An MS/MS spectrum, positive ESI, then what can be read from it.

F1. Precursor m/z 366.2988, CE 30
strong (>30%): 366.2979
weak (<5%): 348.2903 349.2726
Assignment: Composition C20H41NNaO3+; not identified further. This ion alone may not settle the call.
Annotated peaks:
349.2726 C20H38NaO3+ (NH3 lost)
366.2979 precursor
